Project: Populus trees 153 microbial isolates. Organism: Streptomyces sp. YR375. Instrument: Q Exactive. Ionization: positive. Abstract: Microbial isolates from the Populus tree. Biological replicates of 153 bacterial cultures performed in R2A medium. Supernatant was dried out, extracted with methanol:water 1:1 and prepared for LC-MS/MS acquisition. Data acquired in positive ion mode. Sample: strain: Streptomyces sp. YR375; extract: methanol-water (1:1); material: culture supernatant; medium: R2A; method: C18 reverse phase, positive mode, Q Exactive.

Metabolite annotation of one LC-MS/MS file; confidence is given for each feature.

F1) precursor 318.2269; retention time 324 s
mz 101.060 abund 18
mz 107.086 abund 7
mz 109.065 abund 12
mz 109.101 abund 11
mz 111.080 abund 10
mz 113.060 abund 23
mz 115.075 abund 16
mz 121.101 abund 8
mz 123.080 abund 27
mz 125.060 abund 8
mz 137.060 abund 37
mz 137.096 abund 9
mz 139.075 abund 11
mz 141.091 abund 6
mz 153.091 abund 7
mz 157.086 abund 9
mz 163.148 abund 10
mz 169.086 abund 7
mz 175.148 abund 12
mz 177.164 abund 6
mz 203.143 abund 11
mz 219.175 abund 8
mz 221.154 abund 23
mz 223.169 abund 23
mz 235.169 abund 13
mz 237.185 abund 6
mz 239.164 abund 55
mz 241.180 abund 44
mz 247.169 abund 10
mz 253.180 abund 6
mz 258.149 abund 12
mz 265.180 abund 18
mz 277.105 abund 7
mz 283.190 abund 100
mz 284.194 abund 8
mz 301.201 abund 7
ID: Fragments: 283.190 C16H27O4+, 241.180 C14H25O3+, 239.164 C14H23O3+, 137.060 C8H9O2+. C16H32NO5+; most likely C16H28O5 as [M+NH4]+. No structure assigned. Confidence 0.98.

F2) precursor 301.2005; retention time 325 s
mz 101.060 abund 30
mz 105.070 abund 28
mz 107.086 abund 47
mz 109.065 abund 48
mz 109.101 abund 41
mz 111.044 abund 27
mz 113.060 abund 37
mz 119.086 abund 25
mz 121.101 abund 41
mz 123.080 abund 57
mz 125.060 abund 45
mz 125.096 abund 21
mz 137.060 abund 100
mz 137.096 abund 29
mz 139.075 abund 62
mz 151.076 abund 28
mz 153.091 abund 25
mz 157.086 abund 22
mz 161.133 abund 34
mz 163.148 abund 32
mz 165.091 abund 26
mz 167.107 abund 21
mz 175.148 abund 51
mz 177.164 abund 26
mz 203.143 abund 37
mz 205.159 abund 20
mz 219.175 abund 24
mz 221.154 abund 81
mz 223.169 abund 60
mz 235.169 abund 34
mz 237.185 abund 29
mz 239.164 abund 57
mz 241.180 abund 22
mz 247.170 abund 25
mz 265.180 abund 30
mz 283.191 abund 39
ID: Fragment formulas: 221.154 C14H21O2+, 139.075 C8H11O2+, 137.060 C8H9O2+. C16H29O5+; most likely C16H28O5 as [M+H]+. No structure assigned. Confidence 0.83.

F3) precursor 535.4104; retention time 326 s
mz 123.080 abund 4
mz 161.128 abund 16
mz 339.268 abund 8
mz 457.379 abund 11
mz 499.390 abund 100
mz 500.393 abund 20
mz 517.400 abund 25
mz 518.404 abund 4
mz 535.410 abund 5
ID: Assigned ions: 517.400 C31H53N2O4+, 499.390 C31H51N2O3+, 161.128 C7H17N2O2+. C31H55N2O5+; most likely C31H54N2O5 as [M+H]+. No structure assigned. Likely class: Steroids and steroid derivatives. Confidence 0.89.
Structure candidates for C31H54N2O5 [M+H]+, most likely first: CC(=O)N(O)CCCCCNC(=O)CCC(C)C1CCC2C3C(O)CC4CC(O)CCC4(C)C3CCC12C (in silico): 0.06 | CC(=O)N(O)CCCCCNC(=O)CCC(C)C1CCC2C3CCC4CC(O)CCC4(C)C3CC(O)C12C (in silico): 0.05 | none of these: 0.89

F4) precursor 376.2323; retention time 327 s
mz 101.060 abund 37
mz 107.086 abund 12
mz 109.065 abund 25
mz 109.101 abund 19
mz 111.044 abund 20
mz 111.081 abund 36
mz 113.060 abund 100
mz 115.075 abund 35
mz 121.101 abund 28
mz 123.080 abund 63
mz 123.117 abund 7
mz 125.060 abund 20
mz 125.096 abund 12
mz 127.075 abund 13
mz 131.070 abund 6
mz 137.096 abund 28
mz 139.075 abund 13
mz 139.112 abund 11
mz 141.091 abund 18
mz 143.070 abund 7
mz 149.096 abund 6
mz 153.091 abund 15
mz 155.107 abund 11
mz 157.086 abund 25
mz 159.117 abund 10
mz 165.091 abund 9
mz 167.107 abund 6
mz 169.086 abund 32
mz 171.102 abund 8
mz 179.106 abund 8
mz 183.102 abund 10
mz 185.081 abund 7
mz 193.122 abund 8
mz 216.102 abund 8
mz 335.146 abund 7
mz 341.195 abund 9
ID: C18H34NO7+; most likely C18H30O7 as [M+NH4]+. No structure assigned. Confidence 0.96.

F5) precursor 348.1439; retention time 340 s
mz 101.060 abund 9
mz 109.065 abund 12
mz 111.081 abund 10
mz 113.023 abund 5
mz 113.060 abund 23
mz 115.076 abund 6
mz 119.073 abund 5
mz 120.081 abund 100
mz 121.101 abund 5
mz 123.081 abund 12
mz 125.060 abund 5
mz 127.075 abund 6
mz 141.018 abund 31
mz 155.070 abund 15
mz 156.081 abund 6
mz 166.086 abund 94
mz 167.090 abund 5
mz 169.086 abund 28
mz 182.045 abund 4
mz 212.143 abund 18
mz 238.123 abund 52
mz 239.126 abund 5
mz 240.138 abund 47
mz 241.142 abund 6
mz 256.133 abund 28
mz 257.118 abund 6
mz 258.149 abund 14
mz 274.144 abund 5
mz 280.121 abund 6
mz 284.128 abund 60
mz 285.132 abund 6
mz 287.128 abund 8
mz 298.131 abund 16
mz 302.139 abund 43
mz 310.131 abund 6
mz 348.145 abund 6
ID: Fragment formulas: 284.128 C17H18NO3+, 238.123 C16H16NO+, 166.086 C9H12NO2+, 120.081 C8H10N+. C18H22NO6+; most likely C18H21NO6 as [M+H]+. No structure assigned. Likely class: Carboxylic acids and derivatives. Confidence 0.98.

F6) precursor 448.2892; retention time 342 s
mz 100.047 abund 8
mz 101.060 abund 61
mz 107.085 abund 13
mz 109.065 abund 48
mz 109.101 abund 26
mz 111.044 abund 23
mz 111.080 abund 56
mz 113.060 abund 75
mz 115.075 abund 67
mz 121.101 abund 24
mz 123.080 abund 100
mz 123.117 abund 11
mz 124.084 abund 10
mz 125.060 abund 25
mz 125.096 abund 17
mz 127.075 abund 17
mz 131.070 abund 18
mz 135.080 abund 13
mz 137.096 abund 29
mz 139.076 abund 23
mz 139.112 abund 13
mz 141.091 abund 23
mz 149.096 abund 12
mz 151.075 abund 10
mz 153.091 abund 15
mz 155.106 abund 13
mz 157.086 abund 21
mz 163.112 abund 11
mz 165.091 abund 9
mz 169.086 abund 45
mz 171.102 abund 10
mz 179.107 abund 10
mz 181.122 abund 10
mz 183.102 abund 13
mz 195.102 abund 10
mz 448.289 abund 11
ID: Peaks explained: 123.080 C8H11O+, 115.075 C6H11O2+, 113.060 C6H9O2+. C22H42NO8+; most likely C22H38O8 as [M+NH4]+. No structure assigned. Confidence 0.97.

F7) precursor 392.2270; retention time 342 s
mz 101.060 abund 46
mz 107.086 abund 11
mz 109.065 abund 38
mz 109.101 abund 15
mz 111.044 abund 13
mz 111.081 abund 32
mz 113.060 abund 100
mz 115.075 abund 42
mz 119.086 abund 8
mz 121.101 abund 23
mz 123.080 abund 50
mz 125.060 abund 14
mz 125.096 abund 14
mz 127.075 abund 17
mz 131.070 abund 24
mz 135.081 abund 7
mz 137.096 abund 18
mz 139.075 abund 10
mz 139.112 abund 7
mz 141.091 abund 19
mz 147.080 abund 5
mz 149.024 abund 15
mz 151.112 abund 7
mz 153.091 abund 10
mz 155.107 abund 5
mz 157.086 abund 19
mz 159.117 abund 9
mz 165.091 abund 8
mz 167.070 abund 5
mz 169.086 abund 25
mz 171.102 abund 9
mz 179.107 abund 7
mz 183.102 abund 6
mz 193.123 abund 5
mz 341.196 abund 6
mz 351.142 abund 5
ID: Fragments: 123.080 C8H11O+, 113.060 C6H9O2+. C18H34NO8+; most likely C18H30O8 as [M+NH4]+. No structure assigned. Confidence 0.90.

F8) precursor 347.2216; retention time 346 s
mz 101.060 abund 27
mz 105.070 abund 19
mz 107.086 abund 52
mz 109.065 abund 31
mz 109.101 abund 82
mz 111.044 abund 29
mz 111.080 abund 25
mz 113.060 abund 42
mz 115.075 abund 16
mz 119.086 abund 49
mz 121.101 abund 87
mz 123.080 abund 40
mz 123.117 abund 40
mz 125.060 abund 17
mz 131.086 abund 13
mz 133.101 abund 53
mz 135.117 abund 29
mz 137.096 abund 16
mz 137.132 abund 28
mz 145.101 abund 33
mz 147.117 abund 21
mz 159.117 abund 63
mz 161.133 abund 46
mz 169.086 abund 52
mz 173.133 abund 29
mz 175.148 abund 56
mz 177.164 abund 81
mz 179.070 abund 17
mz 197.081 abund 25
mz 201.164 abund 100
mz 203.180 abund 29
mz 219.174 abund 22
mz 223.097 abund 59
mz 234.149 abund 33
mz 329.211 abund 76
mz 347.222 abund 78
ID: Main product ions: 201.164 C15H21+, 177.164 C13H21+, 121.101 C9H13+, 109.101 C8H13+. Ion formula C21H31O4+; adduct and structure open. Confidence 0.99.

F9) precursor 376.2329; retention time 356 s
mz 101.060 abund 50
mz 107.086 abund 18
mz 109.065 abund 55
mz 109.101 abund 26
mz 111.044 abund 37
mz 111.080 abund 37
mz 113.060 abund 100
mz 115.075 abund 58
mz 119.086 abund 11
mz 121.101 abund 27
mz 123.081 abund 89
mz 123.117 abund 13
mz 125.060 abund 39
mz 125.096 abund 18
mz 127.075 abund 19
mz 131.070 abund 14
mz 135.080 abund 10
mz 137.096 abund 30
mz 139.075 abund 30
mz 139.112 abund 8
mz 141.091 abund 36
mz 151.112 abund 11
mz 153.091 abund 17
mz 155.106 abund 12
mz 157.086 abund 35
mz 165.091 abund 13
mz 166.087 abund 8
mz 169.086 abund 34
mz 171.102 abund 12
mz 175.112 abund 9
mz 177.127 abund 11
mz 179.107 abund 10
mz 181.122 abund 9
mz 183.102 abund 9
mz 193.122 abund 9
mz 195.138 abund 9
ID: Assigned ions: 125.060 C7H9O2+, 123.081 C8H11O+, 115.075 C6H11O2+, 113.060 C6H9O2+, 109.065 C7H9O+, 101.060 C5H9O2+. C18H34NO7+; most likely C18H30O7 as [M+NH4]+. No structure assigned. Confidence 0.96.

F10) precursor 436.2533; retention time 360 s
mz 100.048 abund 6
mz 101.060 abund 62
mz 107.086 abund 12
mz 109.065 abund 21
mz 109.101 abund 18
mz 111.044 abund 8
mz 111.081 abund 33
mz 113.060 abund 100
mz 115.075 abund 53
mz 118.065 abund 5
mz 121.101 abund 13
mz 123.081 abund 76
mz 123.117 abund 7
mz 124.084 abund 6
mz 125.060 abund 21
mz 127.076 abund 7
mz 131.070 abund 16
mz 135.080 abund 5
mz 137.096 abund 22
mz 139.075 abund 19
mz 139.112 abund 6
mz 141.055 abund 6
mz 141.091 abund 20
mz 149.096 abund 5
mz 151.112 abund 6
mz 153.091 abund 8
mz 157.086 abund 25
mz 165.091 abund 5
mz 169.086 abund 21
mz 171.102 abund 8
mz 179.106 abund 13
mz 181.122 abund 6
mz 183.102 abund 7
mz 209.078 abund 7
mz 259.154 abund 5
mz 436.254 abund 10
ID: C20H38NO9+; most likely C20H34O9 as [M+NH4]+. No structure assigned. Confidence 0.91.

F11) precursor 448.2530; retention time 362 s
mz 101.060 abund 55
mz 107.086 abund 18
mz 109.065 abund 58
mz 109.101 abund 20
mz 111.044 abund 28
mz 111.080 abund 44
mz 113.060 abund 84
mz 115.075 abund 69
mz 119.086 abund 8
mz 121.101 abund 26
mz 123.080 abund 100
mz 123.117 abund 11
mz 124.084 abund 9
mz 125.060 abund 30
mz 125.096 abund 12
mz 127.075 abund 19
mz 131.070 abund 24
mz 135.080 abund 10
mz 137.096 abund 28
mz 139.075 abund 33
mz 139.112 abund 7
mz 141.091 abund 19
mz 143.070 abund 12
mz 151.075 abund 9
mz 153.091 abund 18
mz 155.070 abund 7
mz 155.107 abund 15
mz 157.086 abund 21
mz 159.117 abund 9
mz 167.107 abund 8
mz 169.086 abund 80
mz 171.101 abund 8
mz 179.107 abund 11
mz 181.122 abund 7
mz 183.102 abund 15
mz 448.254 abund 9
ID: Assigned ions: 169.086 C9H13O3+, 123.080 C8H11O+, 115.075 C6H11O2+, 113.060 C6H9O2+, 109.065 C7H9O+, 101.060 C5H9O2+. C21H38NO9+; most likely C21H34O9 as [M+NH4]+. No structure assigned. Confidence 0.90.

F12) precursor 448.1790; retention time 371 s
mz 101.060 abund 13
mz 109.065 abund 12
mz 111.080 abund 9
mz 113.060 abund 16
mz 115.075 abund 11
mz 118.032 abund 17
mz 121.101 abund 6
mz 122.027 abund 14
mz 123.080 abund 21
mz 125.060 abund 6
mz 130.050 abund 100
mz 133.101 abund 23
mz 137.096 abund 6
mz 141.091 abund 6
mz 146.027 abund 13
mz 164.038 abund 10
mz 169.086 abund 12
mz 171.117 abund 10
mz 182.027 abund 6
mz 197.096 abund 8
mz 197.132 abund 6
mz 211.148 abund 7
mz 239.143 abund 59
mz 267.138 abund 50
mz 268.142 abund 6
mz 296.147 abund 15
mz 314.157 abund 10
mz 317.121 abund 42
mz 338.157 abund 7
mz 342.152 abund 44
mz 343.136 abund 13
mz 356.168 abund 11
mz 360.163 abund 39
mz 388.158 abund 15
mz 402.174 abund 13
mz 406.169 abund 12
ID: Peaks explained: 267.138 C18H19O2+, 239.143 C17H19O+, 130.050 C5H8NO3+. C23H30NO6S+; most likely C23H29NO6S as [M+H]+. No structure assigned. Confidence 0.95.

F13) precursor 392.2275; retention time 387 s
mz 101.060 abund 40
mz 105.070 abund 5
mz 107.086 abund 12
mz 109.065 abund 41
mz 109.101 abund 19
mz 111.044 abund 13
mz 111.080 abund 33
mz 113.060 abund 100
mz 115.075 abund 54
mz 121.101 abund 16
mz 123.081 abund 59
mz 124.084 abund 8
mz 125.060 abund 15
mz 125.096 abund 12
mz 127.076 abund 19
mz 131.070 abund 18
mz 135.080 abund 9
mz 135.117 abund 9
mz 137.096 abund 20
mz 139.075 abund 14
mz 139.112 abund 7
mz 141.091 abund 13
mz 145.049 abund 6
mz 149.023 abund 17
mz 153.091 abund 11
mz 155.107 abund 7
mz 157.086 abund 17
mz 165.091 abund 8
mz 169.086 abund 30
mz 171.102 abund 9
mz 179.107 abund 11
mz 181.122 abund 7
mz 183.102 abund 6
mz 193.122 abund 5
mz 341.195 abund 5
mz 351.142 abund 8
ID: Fragments: 123.081 C8H11O+, 113.060 C6H9O2+. C18H34NO8+; most likely C18H30O8 as [M+NH4]+. No structure assigned. Confidence 0.90.

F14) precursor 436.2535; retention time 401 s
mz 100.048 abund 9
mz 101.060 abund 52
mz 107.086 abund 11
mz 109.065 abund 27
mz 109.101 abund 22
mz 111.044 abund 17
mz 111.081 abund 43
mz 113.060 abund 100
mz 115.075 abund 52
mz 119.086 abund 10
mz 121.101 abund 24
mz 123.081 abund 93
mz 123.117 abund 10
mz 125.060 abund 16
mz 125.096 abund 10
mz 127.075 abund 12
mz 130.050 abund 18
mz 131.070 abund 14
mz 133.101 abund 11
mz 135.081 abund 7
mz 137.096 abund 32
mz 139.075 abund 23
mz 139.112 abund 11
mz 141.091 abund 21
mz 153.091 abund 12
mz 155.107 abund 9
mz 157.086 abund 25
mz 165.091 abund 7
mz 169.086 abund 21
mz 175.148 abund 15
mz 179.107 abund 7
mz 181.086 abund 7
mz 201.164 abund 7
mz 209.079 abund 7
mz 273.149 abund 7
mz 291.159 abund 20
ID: Assigned ions: 123.081 C8H11O+, 115.075 C6H11O2+, 113.060 C6H9O2+, 101.060 C5H9O2+. C20H38NO9+; most likely C20H34O9 as [M+NH4]+. No structure assigned. Confidence 0.91.

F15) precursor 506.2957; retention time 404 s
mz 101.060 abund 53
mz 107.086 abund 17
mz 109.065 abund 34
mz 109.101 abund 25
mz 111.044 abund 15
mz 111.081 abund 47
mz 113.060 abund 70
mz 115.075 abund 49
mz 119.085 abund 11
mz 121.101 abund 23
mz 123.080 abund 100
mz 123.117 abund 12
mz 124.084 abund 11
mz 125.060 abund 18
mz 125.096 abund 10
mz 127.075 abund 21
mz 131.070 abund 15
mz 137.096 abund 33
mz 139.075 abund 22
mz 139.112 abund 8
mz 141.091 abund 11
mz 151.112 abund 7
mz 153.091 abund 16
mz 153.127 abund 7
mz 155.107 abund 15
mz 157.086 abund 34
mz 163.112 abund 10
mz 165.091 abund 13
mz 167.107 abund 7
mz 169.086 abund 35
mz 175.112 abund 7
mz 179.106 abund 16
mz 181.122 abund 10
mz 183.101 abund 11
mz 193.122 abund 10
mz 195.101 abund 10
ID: Fragments: 123.080 C8H11O+, 113.060 C6H9O2+. Ion formula C24H44NO10+; adduct and structure open. Confidence 0.97.

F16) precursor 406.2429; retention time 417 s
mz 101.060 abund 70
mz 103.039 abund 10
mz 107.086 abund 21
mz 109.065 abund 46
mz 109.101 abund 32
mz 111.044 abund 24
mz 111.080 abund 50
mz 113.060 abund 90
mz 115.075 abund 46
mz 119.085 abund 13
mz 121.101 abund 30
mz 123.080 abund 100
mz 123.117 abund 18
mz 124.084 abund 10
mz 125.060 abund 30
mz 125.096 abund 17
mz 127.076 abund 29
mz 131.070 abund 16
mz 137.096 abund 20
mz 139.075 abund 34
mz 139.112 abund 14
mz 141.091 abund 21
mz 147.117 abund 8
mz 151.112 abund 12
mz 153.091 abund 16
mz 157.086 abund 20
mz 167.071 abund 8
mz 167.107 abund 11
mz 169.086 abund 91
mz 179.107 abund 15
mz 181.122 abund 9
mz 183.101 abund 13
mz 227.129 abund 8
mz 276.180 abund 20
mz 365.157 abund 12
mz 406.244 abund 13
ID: Fragments: 169.086 C9H13O3+, 123.080 C8H11O+, 113.060 C6H9O2+. Ion formula C19H36NO8+; adduct and structure open. Confidence 0.91.

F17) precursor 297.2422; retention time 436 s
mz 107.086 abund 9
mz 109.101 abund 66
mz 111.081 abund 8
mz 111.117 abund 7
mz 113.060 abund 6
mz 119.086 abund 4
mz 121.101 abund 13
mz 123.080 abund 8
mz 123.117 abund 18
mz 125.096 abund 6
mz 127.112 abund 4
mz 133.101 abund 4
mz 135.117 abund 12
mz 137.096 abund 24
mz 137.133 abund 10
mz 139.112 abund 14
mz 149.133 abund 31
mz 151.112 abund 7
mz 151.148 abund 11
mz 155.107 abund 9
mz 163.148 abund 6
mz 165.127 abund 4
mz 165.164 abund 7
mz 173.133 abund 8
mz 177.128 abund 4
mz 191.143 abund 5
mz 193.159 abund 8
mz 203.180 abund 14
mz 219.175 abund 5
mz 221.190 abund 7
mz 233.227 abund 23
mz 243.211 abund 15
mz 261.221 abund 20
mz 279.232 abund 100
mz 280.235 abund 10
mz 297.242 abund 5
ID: Peaks explained: 279.232 C18H31O2+, 149.133 C11H17+, 137.096 C9H13O+, 109.101 C8H13+. C18H33O3+; most likely C18H32O3 as [M+H]+. No structure assigned. Confidence 0.76.

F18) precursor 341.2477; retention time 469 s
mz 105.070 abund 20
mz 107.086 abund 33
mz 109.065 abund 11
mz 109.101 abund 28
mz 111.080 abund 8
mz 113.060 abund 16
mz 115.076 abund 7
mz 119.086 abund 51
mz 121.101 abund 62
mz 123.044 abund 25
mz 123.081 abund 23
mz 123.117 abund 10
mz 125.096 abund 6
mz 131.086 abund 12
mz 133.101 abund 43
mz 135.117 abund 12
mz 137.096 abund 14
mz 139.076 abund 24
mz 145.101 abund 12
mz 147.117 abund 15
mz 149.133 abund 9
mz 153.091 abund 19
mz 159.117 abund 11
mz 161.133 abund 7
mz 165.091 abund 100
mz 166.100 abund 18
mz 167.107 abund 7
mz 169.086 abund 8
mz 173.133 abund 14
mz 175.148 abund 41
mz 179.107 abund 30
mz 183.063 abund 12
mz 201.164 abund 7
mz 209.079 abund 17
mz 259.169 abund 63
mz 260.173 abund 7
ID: Peaks explained: 259.169 C17H23O2+, 165.091 C10H13O2+. Ion formula C23H33O2+; adduct and structure open. Confidence 0.93.
